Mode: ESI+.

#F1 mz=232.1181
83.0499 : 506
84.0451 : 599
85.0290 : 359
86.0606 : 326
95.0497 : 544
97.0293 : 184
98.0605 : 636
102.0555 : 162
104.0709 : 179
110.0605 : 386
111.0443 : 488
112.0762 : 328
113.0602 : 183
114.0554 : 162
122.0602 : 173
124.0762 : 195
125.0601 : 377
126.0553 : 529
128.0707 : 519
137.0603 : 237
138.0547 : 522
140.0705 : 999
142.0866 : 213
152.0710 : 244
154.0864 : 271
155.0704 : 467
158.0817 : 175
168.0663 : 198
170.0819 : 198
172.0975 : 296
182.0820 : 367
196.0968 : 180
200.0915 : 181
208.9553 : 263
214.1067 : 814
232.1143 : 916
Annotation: The ion is C10H18NO5+. Retention 57 s.
Assigned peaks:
  m/z 83.0499 C5H7O+
  m/z 84.0451 C4H6NO+
  m/z 85.0290 C4H5O2+
  m/z 86.0606 C4H8NO+
  m/z 95.0497 C6H7O+
  m/z 97.0293 C5H5O2+
  m/z 98.0605 C5H8NO+
  m/z 102.0555 C4H8NO2+
  m/z 104.0709 C4H10NO2+
  m/z 110.0605 C6H8NO+
  m/z 111.0443 C6H7O2+
  m/z 112.0762 C6H10NO+
  m/z 113.0602 C6H9O2+
  m/z 114.0554 C5H8NO2+
  m/z 122.0602 C7H8NO+
  m/z 124.0762 C7H10NO+
  m/z 125.0601 C7H9O2+
  m/z 126.0553 C6H8NO2+
  m/z 128.0707 C6H10NO2+
  m/z 137.0603 C8H9O2+ (loss of C2H9NO3)
  m/z 138.0547 C7H8NO2+ (loss of C3H10O3)
  m/z 140.0705 C7H10NO2+ (loss of C3H8O3)
  m/z 142.0866 C7H12NO2+ (loss of C3H6O3)
  m/z 152.0710 C8H10NO2+ (loss of C2H8O3)
  m/z 154.0864 C8H12NO2+ (loss of C2H6O3)
  m/z 155.0704 C8H11O3+ (loss of C2H7NO2)
  m/z 158.0817 C7H12NO3+ (loss of C3H6O2)
  m/z 168.0663 C8H10NO3+ (loss of C2H8O2)
  m/z 170.0819 C8H12NO3+ (loss of C2H6O2)
  m/z 172.0975 C8H14NO3+ (loss of C2H4O2)
  m/z 182.0820 C9H12NO3+ (loss of CH6O2)
  m/z 196.0968 C10H14NO3+ (loss of 2 H2O)
  m/z 200.0915 C9H14NO4+ (loss of CH4O)

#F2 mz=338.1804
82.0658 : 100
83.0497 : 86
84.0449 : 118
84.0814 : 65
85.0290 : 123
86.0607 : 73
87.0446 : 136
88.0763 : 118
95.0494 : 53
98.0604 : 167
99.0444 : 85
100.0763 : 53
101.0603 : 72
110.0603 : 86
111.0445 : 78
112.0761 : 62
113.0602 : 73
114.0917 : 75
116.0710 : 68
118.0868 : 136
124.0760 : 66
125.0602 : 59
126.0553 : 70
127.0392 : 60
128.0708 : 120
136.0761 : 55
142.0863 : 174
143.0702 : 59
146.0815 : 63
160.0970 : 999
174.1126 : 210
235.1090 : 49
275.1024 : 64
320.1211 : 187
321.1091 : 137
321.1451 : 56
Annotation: Ion C14H28NO8+, likely [M+H]+ of C14H27NO8; structure open. Retention 59 s.
Assigned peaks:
  m/z 82.0658 C5H8N+
  m/z 83.0497 C5H7O+
  m/z 84.0449 C4H6NO+
  m/z 84.0814 C5H10N+
  m/z 85.0290 C4H5O2+
  m/z 86.0607 C4H8NO+
  m/z 87.0446 C4H7O2+
  m/z 88.0763 C4H10NO+
  m/z 95.0494 C6H7O+
  m/z 98.0604 C5H8NO+
  m/z 99.0444 C5H7O2+
  m/z 100.0763 C5H10NO+
  m/z 101.0603 C5H9O2+
  m/z 110.0603 C6H8NO+
  m/z 111.0445 C6H7O2+
  m/z 112.0761 C6H10NO+
  m/z 113.0602 C6H9O2+
  m/z 114.0917 C6H12NO+
  m/z 116.0710 C5H10NO2+
  m/z 118.0868 C5H12NO2+
  m/z 124.0760 C7H10NO+
  m/z 125.0602 C7H9O2+
  m/z 126.0553 C6H8NO2+
  m/z 127.0392 C6H7O3+
  m/z 128.0708 C6H10NO2+
  m/z 136.0761 C8H10NO+
  m/z 142.0863 C7H12NO2+
  m/z 143.0702 C7H11O3+
  m/z 146.0815 C6H12NO3+
  m/z 160.0970 C7H14NO3+
  m/z 174.1126 C8H16NO3+

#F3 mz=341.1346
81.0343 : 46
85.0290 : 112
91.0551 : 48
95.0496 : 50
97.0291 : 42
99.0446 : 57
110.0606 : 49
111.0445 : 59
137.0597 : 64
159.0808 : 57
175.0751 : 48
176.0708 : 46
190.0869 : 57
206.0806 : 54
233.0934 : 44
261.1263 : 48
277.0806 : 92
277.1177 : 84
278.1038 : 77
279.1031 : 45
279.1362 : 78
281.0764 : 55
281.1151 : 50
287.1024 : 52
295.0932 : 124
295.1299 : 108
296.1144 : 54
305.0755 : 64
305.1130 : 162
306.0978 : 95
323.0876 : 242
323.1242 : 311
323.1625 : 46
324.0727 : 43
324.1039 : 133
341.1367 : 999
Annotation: The ion is C15H21N2O7+. Retention 55 s.
Assigned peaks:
  m/z 81.0343 C5H5O+
  m/z 85.0290 C4H5O2+
  m/z 91.0551 C7H7+
  m/z 95.0496 C6H7O+
  m/z 97.0291 C5H5O2+
  m/z 99.0446 C5H7O2+
  m/z 110.0606 C6H8NO+
  m/z 111.0445 C6H7O2+
  m/z 137.0597 C8H9O2+
  m/z 159.0808 C11H11O+
  m/z 175.0751 C11H11O2+
  m/z 176.0708 C10H10NO2+
  m/z 190.0869 C11H12NO2+
  m/z 233.0934 C12H13N2O3+
  m/z 278.1038 C14H16NO5+ (loss of CH5NO2)
  m/z 281.1151 C13H17N2O5+ (loss of C2H4O2)
  m/z 295.0932 C13H15N2O6+ (loss of C2H6O)
  m/z 295.1299 C14H19N2O5+ (loss of CH2O2)
  m/z 296.1144 C14H18NO6+ (loss of CH3NO)
  m/z 306.0978 C15H16NO6+ (loss of H2O + NH3)
  m/z 323.1242 C15H19N2O6+ (loss of H2O)
  m/z 341.1367 C15H21N2O7+ precursor

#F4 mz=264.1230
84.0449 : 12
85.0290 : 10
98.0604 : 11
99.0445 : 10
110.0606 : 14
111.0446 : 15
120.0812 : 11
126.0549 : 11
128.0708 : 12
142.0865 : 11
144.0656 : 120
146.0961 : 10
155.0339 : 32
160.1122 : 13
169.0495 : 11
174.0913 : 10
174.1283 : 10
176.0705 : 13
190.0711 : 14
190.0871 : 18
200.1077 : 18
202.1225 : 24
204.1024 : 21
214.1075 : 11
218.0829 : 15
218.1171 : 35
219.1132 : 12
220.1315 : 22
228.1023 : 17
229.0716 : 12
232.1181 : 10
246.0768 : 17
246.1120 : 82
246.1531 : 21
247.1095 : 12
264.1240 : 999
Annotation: The ion is C14H18NO4+. Retention 61 s.
Assigned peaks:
  m/z 84.0449 C4H6NO+
  m/z 85.0290 C4H5O2+
  m/z 98.0604 C5H8NO+
  m/z 99.0445 C5H7O2+
  m/z 110.0606 C6H8NO+
  m/z 111.0446 C6H7O2+
  m/z 120.0812 C8H10N+
  m/z 126.0549 C6H8NO2+
  m/z 128.0708 C6H10NO2+
  m/z 142.0865 C7H12NO2+
  m/z 144.0656 C6H10NO3+
  m/z 146.0961 C10H12N+
  m/z 155.0339 C7H7O4+
  m/z 160.1122 C11H14N+
  m/z 169.0495 C8H9O4+ (loss of C6H9N)
  m/z 174.0913 C11H12NO+ (loss of C3H6O3)
  m/z 174.1283 C12H16N+ (loss of C2H2O4)
  m/z 176.0705 C10H10NO2+ (loss of C4H8O2)
  m/z 190.0871 C11H12NO2+ (loss of C3H6O2)
  m/z 200.1077 C13H14NO+ (loss of CH2O2 + H2O)
  m/z 202.1225 C13H16NO+ (loss of CH2O3)
  m/z 204.1024 C12H14NO2+ (loss of C2H4O2)
  m/z 214.1075 C10H16NO4+ (loss of C4H2)
  m/z 218.0829 C12H12NO3+ (loss of C2H6O)
  m/z 228.1023 C14H14NO2+ (loss of 2 H2O)
  m/z 264.1240 C14H18NO4+ precursor

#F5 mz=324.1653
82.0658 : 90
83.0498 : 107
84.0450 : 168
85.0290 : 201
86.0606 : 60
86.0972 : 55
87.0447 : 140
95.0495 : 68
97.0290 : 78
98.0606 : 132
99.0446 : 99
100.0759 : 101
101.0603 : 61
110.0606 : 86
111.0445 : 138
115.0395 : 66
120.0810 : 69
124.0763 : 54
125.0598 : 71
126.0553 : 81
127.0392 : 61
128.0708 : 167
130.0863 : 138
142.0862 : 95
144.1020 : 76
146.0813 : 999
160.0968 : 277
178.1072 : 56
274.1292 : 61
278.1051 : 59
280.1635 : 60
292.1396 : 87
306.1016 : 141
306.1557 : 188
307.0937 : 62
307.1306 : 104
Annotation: The ion is C13H26NO8+. Retention 54 s.
Assigned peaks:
  m/z 82.0658 C5H8N+
  m/z 83.0498 C5H7O+
  m/z 84.0450 C4H6NO+
  m/z 85.0290 C4H5O2+
  m/z 86.0606 C4H8NO+
  m/z 86.0972 C5H12N+
  m/z 87.0447 C4H7O2+
  m/z 95.0495 C6H7O+
  m/z 97.0290 C5H5O2+
  m/z 98.0606 C5H8NO+
  m/z 99.0446 C5H7O2+
  m/z 100.0759 C5H10NO+
  m/z 101.0603 C5H9O2+
  m/z 110.0606 C6H8NO+
  m/z 111.0445 C6H7O2+
  m/z 115.0395 C5H7O3+
  m/z 120.0810 C8H10N+
  m/z 124.0763 C7H10NO+
  m/z 125.0598 C7H9O2+
  m/z 126.0553 C6H8NO2+
  m/z 127.0392 C6H7O3+
  m/z 128.0708 C6H10NO2+
  m/z 130.0863 C6H12NO2+
  m/z 142.0862 C7H12NO2+
  m/z 144.1020 C7H14NO2+
  m/z 146.0813 C6H12NO3+
  m/z 160.0968 C7H14NO3+
  m/z 178.1072 C7H16NO4+
  m/z 274.1292 C12H20NO6+ (loss of CH6O2)
  m/z 292.1396 C12H22NO7+ (loss of CH4O)
  m/z 306.1557 C13H24NO7+ (loss of H2O)

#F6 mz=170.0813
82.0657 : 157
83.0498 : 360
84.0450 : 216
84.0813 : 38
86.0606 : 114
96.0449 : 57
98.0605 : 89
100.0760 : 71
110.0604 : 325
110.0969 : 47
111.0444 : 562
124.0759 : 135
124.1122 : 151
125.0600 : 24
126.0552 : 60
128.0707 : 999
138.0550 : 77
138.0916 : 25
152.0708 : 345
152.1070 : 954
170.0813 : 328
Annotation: The ion is C8H12NO3+. Retention 53 s.
Assigned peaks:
  m/z 82.0657 C5H8N+ (loss of C3H4O3)
  m/z 83.0498 C5H7O+ (loss of C3H5NO2)
  m/z 84.0450 C4H6NO+ (loss of C4H6O2)
  m/z 86.0606 C4H8NO+ (loss of C4H4O2)
  m/z 96.0449 C5H6NO+ (loss of C3H6O2)
  m/z 98.0605 C5H8NO+ (loss of C3H4O2)
  m/z 100.0760 C5H10NO+ (loss of C3H2O2)
  m/z 110.0604 C6H8NO+ (loss of C2H4O2)
  m/z 111.0444 C6H7O2+ (loss of C2H5NO)
  m/z 124.0759 C7H10NO+ (loss of CH2O2)
  m/z 126.0552 C6H8NO2+ (loss of C2H4O)
  m/z 128.0707 C6H10NO2+ (loss of C2H2O)
  m/z 138.0550 C7H8NO2+ (loss of CH4O)
  m/z 152.0708 C8H10NO2+ (loss of H2O)
  m/z 170.0813 C8H12NO3+ precursor

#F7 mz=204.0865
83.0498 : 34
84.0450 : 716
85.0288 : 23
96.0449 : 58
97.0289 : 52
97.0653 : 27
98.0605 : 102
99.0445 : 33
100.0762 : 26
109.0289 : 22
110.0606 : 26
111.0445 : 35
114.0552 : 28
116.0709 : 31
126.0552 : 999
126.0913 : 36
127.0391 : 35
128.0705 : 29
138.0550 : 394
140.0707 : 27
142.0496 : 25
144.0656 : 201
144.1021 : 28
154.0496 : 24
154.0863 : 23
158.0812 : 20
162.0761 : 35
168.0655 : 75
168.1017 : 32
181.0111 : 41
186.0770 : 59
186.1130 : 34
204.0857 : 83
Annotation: The ion is C8H14NO5+. Retention 58 s.
Assigned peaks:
  m/z 84.0450 C4H6NO+
  m/z 96.0449 C5H6NO+
  m/z 97.0289 C5H5O2+
  m/z 98.0605 C5H8NO+
  m/z 126.0552 C6H8NO2+ (loss of C2H6O3)
  m/z 138.0550 C7H8NO2+ (loss of CH6O3)
  m/z 144.0656 C6H10NO3+ (loss of C2H4O2)
  m/z 168.0655 C8H10NO3+ (loss of 2 H2O)
  m/z 186.0770 C8H12NO4+ (loss of H2O)
  m/z 204.0857 C8H14NO5+ precursor

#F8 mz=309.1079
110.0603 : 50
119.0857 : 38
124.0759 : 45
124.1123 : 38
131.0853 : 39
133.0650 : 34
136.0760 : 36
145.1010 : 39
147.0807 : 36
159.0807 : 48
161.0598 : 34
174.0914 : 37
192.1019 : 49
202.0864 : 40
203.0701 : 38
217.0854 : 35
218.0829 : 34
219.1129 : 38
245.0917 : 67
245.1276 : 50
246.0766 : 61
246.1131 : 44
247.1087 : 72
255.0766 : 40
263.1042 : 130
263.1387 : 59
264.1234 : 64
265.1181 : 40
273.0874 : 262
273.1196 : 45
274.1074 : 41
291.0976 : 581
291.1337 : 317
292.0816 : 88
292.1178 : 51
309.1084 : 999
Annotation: The ion is C14H17N2O6+. Retention 85 s.
Assigned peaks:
  m/z 110.0603 C6H8NO+
  m/z 119.0857 C9H11+
  m/z 124.0759 C7H10NO+
  m/z 124.1123 C8H14N+
  m/z 131.0853 C10H11+
  m/z 133.0650 C9H9O+
  m/z 136.0760 C8H10NO+
  m/z 145.1010 C11H13+
  m/z 147.0807 C10H11O+
  m/z 159.0807 C11H11O+
  m/z 161.0598 C10H9O2+
  m/z 174.0914 C11H12NO+
  m/z 192.1019 C11H14NO2+
  m/z 202.0864 C12H12NO2+
  m/z 203.0701 C12H11O3+
  m/z 219.1129 C12H15N2O2+ (loss of C2H2O4)
  m/z 246.0766 C13H12NO4+ (loss of CH5NO2)
  m/z 247.1087 C13H15N2O3+ (loss of CH2O3)
  m/z 255.0766 C14H11N2O3+ (loss of 3 H2O)
  m/z 263.1042 C13H15N2O4+ (loss of CH2O2)
  m/z 273.0874 C14H13N2O4+ (loss of 2 H2O)
  m/z 291.0976 C14H15N2O5+ (loss of H2O)
  m/z 292.0816 C14H14NO6+ (loss of NH3)
  m/z 309.1084 C14H17N2O6+ precursor

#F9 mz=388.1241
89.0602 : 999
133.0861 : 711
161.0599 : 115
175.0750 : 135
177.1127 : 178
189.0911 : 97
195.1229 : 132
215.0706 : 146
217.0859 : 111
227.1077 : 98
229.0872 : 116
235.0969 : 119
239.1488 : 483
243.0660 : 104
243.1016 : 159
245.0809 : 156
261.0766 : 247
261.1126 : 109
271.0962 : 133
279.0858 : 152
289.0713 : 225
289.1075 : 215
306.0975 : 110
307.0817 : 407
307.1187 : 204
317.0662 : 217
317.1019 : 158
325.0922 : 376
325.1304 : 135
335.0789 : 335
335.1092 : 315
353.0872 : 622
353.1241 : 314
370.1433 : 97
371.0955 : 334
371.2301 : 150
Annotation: Ion C16H22NO10+, likely [M+NH4]+ of C16H18O10; structure open. Retention 76 s.
Assigned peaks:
  m/z 89.0602 C4H9O2+
  m/z 133.0861 C6H13O3+
  m/z 161.0599 C10H9O2+
  m/z 175.0750 C11H11O2+
  m/z 177.1127 C8H17O4+
  m/z 189.0911 C12H13O2+
  m/z 215.0706 C13H11O3+
  m/z 217.0859 C13H13O3+
  m/z 227.1077 C15H15O2+
  m/z 229.0872 C14H13O3+
  m/z 235.0969 C13H15O4+
  m/z 243.0660 C14H11O4+
  m/z 243.1016 C15H15O3+
  m/z 245.0809 C14H13O4+
  m/z 261.0766 C14H13O5+
  m/z 261.1126 C15H17O4+
  m/z 289.0713 C15H13O6+ (loss of CH9NO4)
  m/z 306.0975 C15H16NO6+ (loss of CH6O4)
  m/z 307.0817 C15H15O7+ (loss of CH7NO3)
  m/z 317.0662 C16H13O7+ (loss of H9NO3)
  m/z 325.0922 C15H17O8+ (loss of CH5NO2)
  m/z 353.0872 C16H17O9+ (loss of H2O + NH3)

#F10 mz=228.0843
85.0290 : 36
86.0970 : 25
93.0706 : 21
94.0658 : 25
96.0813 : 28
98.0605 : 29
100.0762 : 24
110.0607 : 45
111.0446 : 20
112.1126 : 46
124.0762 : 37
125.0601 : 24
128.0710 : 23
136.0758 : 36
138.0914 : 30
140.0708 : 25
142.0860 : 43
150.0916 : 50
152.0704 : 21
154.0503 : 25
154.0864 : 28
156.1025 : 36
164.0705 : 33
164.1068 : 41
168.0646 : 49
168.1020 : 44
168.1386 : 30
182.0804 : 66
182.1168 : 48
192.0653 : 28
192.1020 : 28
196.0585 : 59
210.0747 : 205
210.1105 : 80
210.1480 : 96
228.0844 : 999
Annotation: Ion C8H15NNaO5+, likely [M+Na]+ of C8H15NO5; structure open. Retention 51 s.
Assigned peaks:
  m/z 85.0290 C4H5O2+
  m/z 86.0970 C5H12N+
  m/z 93.0706 C7H9+
  m/z 94.0658 C6H8N+
  m/z 96.0813 C6H10N+
  m/z 98.0605 C5H8NO+
  m/z 100.0762 C5H10NO+
  m/z 110.0607 C6H8NO+
  m/z 111.0446 C6H7O2+
  m/z 124.0762 C7H10NO+
  m/z 125.0601 C7H9O2+
  m/z 128.0710 C6H10NO2+
  m/z 136.0758 C8H10NO+ (loss of H5NaO4)
  m/z 140.0708 C7H10NO2+ (loss of CH5NaO3)
  m/z 142.0860 C7H12NO2+ (loss of CH3NaO3)
  m/z 152.0704 C8H10NO2+ (loss of H5NaO3)
  m/z 154.0503 C7H8NO3+ (loss of CH7NaO2)
  m/z 154.0864 C8H12NO2+ (loss of H3NaO3)
  m/z 168.0646 C6H11NNaO3+ (loss of C2H4O2)
  m/z 196.0585 C7H11NNaO4+ (loss of CH4O)
  m/z 210.0747 C8H13NNaO4+ (loss of H2O)
  m/z 228.0844 C8H15NNaO5+ precursor

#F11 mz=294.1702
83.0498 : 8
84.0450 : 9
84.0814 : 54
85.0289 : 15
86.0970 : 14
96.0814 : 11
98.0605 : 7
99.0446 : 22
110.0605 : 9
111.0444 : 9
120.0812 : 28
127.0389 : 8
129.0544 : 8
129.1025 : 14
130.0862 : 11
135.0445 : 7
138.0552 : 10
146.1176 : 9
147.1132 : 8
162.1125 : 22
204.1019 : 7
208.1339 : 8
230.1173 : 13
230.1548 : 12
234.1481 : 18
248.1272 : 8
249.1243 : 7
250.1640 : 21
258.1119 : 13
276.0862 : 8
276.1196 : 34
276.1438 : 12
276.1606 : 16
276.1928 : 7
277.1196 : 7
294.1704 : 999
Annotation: The ion is C16H24NO4+. Retention 42 s.
Assigned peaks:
  m/z 83.0498 C5H7O+
  m/z 84.0450 C4H6NO+
  m/z 84.0814 C5H10N+
  m/z 85.0289 C4H5O2+
  m/z 86.0970 C5H12N+
  m/z 96.0814 C6H10N+
  m/z 98.0605 C5H8NO+
  m/z 99.0446 C5H7O2+
  m/z 110.0605 C6H8NO+
  m/z 111.0444 C6H7O2+
  m/z 120.0812 C8H10N+
  m/z 127.0389 C6H7O3+
  m/z 129.0544 C6H9O3+
  m/z 130.0862 C6H12NO2+
  m/z 135.0445 C8H7O2+
  m/z 138.0552 C7H8NO2+
  m/z 146.1176 C7H16NO2+
  m/z 162.1125 C7H16NO3+
  m/z 204.1019 C12H14NO2+ (loss of C4H10O2)
  m/z 208.1339 C12H18NO2+ (loss of C4H6O2)
  m/z 230.1548 C15H20NO+ (loss of CH2O2 + H2O)
  m/z 276.1606 C16H22NO3+ (loss of H2O)
  m/z 294.1704 C16H24NO4+ precursor

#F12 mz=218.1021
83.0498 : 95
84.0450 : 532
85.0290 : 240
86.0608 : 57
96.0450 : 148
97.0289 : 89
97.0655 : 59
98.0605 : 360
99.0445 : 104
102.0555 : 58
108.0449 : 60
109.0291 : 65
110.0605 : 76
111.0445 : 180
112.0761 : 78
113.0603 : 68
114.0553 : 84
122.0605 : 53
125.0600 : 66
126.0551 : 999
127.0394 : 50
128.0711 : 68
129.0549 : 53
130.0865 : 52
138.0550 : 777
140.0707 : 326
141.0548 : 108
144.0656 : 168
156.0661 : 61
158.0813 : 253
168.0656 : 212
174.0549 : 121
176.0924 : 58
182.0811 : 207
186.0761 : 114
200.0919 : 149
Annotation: The ion is C9H16NO5+. Retention 59 s.
Assigned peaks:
  m/z 83.0498 C5H7O+
  m/z 84.0450 C4H6NO+
  m/z 85.0290 C4H5O2+
  m/z 86.0608 C4H8NO+
  m/z 96.0450 C5H6NO+
  m/z 97.0289 C5H5O2+
  m/z 97.0655 C6H9O+
  m/z 98.0605 C5H8NO+
  m/z 99.0445 C5H7O2+
  m/z 102.0555 C4H8NO2+
  m/z 108.0449 C6H6NO+
  m/z 109.0291 C6H5O2+
  m/z 110.0605 C6H8NO+
  m/z 111.0445 C6H7O2+
  m/z 112.0761 C6H10NO+
  m/z 113.0603 C6H9O2+
  m/z 114.0553 C5H8NO2+
  m/z 122.0605 C7H8NO+ (loss of C2H8O4)
  m/z 125.0600 C7H9O2+ (loss of C2H7NO3)
  m/z 126.0551 C6H8NO2+ (loss of C3H8O3)
  m/z 127.0394 C6H7O3+ (loss of C3H9NO2)
  m/z 128.0711 C6H10NO2+ (loss of C3H6O3)
  m/z 129.0549 C6H9O3+ (loss of C3H7NO2)
  m/z 130.0865 C6H12NO2+ (loss of C3H4O3)
  m/z 138.0550 C7H8NO2+ (loss of C2H8O3)
  m/z 140.0707 C7H10NO2+ (loss of C2H6O3)
  m/z 141.0548 C7H9O3+ (loss of C2H7NO2)
  m/z 144.0656 C6H10NO3+ (loss of C3H6O2)
  m/z 156.0661 C7H10NO3+ (loss of C2H6O2)
  m/z 158.0813 C7H12NO3+ (loss of C2H4O2)
  m/z 168.0656 C8H10NO3+ (loss of CH6O2)
  m/z 176.0924 C7H14NO4+ (loss of C2H2O)
  m/z 182.0811 C9H12NO3+ (loss of 2 H2O)
  m/z 186.0761 C8H12NO4+ (loss of CH4O)
  m/z 200.0919 C9H14NO4+ (loss of H2O)

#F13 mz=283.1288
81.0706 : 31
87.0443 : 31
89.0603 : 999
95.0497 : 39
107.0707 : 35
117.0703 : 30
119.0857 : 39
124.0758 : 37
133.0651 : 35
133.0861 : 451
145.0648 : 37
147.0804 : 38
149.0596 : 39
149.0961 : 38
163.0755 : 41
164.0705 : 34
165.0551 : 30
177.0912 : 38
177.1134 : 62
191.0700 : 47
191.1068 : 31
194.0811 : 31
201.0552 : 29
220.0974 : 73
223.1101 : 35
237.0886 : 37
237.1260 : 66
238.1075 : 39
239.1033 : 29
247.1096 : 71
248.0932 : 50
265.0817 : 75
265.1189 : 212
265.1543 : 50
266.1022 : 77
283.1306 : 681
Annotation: The ion is C13H19N2O5+. Retention 82 s.
Assigned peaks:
  m/z 89.0603 C4H9O2+
  m/z 133.0861 C6H13O3+
  m/z 163.0755 C10H11O2+
  m/z 191.0700 C11H11O3+ (loss of C2H8N2O2)
  m/z 220.0974 C12H14NO3+ (loss of CH5NO2)
  m/z 248.0932 C13H14NO4+ (loss of H2O + NH3)
  m/z 265.1189 C13H17N2O4+ (loss of H2O)
  m/z 283.1306 C13H19N2O5+ precursor

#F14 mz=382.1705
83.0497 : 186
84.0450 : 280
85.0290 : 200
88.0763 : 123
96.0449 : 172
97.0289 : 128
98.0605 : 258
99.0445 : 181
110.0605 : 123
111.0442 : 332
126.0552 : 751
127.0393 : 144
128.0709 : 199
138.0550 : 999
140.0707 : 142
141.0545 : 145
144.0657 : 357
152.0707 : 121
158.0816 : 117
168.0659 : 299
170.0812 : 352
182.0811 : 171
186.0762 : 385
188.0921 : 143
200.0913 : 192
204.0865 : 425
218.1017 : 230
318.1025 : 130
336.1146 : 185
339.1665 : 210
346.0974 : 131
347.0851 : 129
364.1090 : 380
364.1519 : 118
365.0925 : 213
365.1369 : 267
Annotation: Ion C15H28NO10+, likely [M+H]+ of C15H27NO10; structure open. Retention 59 s.
Assigned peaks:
  m/z 83.0497 C5H7O+
  m/z 84.0450 C4H6NO+
  m/z 85.0290 C4H5O2+
  m/z 88.0763 C4H10NO+
  m/z 96.0449 C5H6NO+
  m/z 97.0289 C5H5O2+
  m/z 98.0605 C5H8NO+
  m/z 99.0445 C5H7O2+
  m/z 110.0605 C6H8NO+
  m/z 111.0442 C6H7O2+
  m/z 126.0552 C6H8NO2+
  m/z 127.0393 C6H7O3+
  m/z 128.0709 C6H10NO2+
  m/z 138.0550 C7H8NO2+
  m/z 140.0707 C7H10NO2+
  m/z 141.0545 C7H9O3+
  m/z 144.0657 C6H10NO3+
  m/z 152.0707 C8H10NO2+
  m/z 158.0816 C7H12NO3+
  m/z 168.0659 C8H10NO3+
  m/z 170.0812 C8H12NO3+
  m/z 182.0811 C9H12NO3+
  m/z 186.0762 C8H12NO4+
  m/z 188.0921 C8H14NO4+
  m/z 204.0865 C8H14NO5+
  m/z 339.1665 C14H27O9+ (loss of HNCO)

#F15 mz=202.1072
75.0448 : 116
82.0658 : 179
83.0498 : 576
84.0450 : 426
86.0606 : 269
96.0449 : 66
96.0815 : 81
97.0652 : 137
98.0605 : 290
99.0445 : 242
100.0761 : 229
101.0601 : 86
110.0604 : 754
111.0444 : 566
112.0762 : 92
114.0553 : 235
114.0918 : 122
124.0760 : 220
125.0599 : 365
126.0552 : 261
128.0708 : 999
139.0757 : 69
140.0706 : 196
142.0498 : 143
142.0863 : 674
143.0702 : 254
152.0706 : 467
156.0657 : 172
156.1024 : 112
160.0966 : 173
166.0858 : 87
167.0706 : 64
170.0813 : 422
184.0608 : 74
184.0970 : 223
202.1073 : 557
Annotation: The ion is C9H16NO4+. Retention 60 s.
Assigned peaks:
  m/z 75.0448 C3H7O2+
  m/z 82.0658 C5H8N+
  m/z 83.0498 C5H7O+
  m/z 84.0450 C4H6NO+
  m/z 86.0606 C4H8NO+
  m/z 96.0449 C5H6NO+
  m/z 96.0815 C6H10N+
  m/z 97.0652 C6H9O+
  m/z 98.0605 C5H8NO+
  m/z 99.0445 C5H7O2+
  m/z 100.0761 C5H10NO+
  m/z 101.0601 C5H9O2+
  m/z 110.0604 C6H8NO+ (loss of C3H8O3)
  m/z 111.0444 C6H7O2+ (loss of C3H9NO2)
  m/z 112.0762 C6H10NO+ (loss of C3H6O3)
  m/z 114.0553 C5H8NO2+ (loss of C4H8O2)
  m/z 114.0918 C6H12NO+ (loss of C3H4O3)
  m/z 124.0760 C7H10NO+ (loss of C2H6O3)
  m/z 125.0599 C7H9O2+ (loss of C2H7NO2)
  m/z 126.0552 C6H8NO2+ (loss of C3H8O2)
  m/z 128.0708 C6H10NO2+ (loss of C3H6O2)
  m/z 139.0757 C8H11O2+ (loss of CH5NO2)
  m/z 140.0706 C7H10NO2+ (loss of C2H6O2)
  m/z 142.0498 C6H8NO3+ (loss of C3H8O)
  m/z 142.0863 C7H12NO2+ (loss of C2H4O2)
  m/z 143.0702 C7H11O3+ (loss of C2H5NO)
  m/z 152.0706 C8H10NO2+ (loss of CH6O2)
  m/z 156.0657 C7H10NO3+ (loss of C2H6O)
  m/z 156.1024 C8H14NO2+ (loss of CH2O2)
  m/z 160.0966 C7H14NO3+ (loss of C2H2O)
  m/z 167.0706 C9H11O3+ (loss of H2O + NH3)
  m/z 170.0813 C8H12NO3+ (loss of CH4O)
  m/z 184.0970 C9H14NO3+ (loss of H2O)
  m/z 202.1073 C9H16NO4+ precursor

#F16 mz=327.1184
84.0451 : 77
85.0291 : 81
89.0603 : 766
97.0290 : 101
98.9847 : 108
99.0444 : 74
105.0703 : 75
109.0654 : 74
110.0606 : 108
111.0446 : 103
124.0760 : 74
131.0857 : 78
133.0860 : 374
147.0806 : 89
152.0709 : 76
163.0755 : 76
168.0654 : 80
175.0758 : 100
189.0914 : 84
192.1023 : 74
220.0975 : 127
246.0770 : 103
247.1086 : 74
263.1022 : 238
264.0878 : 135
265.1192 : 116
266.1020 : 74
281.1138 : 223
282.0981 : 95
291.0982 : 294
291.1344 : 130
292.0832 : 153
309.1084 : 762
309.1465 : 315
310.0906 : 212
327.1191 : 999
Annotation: Ion C14H19N2O7+, likely [M+H]+ of C14H18N2O7; structure open. Retention 60 s.
Assigned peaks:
  m/z 84.0451 C4H6NO+
  m/z 85.0291 C4H5O2+
  m/z 89.0603 C4H9O2+
  m/z 97.0290 C5H5O2+
  m/z 99.0444 C5H7O2+
  m/z 105.0703 C8H9+
  m/z 109.0654 C7H9O+
  m/z 110.0606 C6H8NO+
  m/z 111.0446 C6H7O2+
  m/z 124.0760 C7H10NO+
  m/z 131.0857 C10H11+
  m/z 133.0860 C6H13O3+
  m/z 147.0806 C10H11O+
  m/z 152.0709 C8H10NO2+
  m/z 163.0755 C10H11O2+
  m/z 168.0654 C8H10NO3+
  m/z 175.0758 C11H11O2+
  m/z 189.0914 C12H13O2+
  m/z 192.1023 C11H14NO2+
  m/z 220.0975 C12H14NO3+
  m/z 246.0770 C13H12NO4+ (loss of CH7NO3)
  m/z 247.1086 C13H15N2O3+ (loss of CH4O4)
  m/z 264.0878 C13H14NO5+ (loss of CH5NO2)
  m/z 265.1192 C13H17N2O4+ (loss of CH2O3)
  m/z 281.1138 C13H17N2O5+ (loss of CH2O2)
  m/z 282.0981 C13H16NO6+ (loss of CH3NO)
  m/z 291.0982 C14H15N2O5+ (loss of 2 H2O)
  m/z 292.0832 C14H14NO6+ (loss of H2O + NH3)
  m/z 309.1084 C14H17N2O6+ (loss of H2O)
  m/z 327.1191 C14H19N2O7+ precursor

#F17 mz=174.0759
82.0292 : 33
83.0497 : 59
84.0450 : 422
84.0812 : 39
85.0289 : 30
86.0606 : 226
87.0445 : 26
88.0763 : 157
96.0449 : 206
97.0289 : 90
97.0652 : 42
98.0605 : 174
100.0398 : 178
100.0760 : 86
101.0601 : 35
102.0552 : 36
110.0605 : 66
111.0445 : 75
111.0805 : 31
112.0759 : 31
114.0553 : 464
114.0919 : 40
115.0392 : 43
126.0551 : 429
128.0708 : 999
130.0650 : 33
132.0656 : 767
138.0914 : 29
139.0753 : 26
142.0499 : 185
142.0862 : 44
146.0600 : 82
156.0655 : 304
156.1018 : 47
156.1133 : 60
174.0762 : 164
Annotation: Ion C7H12NO4+, likely [M+H]+ of C7H11NO4; structure open. Retention 59 s.
Assigned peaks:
  m/z 83.0497 C5H7O+ (loss of C2H5NO3)
  m/z 84.0450 C4H6NO+ (loss of C3H6O3)
  m/z 86.0606 C4H8NO+ (loss of C3H4O3)
  m/z 88.0763 C4H10NO+ (loss of C3H2O3)
  m/z 96.0449 C5H6NO+ (loss of C2H6O3)
  m/z 97.0289 C5H5O2+ (loss of C2H7NO2)
  m/z 97.0652 C6H9O+ (loss of CH3NO3)
  m/z 98.0605 C5H8NO+ (loss of C2H4O3)
  m/z 100.0398 C4H6NO2+ (loss of C3H6O2)
  m/z 100.0760 C5H10NO+ (loss of C2H2O3)
  m/z 110.0605 C6H8NO+ (loss of CH2O2 + H2O)
  m/z 111.0445 C6H7O2+ (loss of CH5NO2)
  m/z 114.0553 C5H8NO2+ (loss of C2H4O2)
  m/z 115.0392 C5H7O3+ (loss of C2H5NO)
  m/z 126.0551 C6H8NO2+ (loss of CH4O2)
  m/z 128.0708 C6H10NO2+ (loss of CH2O2)
  m/z 132.0656 C5H10NO3+ (loss of C2H2O)
  m/z 142.0499 C6H8NO3+ (loss of CH4O)
  m/z 156.0655 C7H10NO3+ (loss of H2O)
  m/z 174.0762 C7H12NO4+ precursor

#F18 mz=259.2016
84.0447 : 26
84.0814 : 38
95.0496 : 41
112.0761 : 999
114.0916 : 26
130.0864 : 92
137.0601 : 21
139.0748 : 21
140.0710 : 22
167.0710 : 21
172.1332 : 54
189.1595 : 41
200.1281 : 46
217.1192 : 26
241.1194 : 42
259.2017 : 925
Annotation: The ion is C13H27N2O3+. Retention 57 s.
Assigned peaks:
  m/z 95.0496 C6H7O+
  m/z 112.0761 C6H10NO+
  m/z 130.0864 C6H12NO2+
  m/z 172.1332 C9H18NO2+ (loss of C4H9NO)
  m/z 189.1595 C9H21N2O2+ (loss of C4H6O)
  m/z 200.1281 C10H18NO3+ (loss of C3H9N)
  m/z 259.2017 C13H27N2O3+ precursor

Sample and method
Source given for the study: environmental samples
MS platform: Q Exactive
Preparation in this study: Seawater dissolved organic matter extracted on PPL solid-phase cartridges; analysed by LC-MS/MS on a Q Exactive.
Setting: coastal survey (MBHUI)
Extract: PPL solid phase extraction
Material: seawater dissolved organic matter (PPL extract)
Project: Hawaii SMART and MBHUI coastal survey by LC-MS/MS
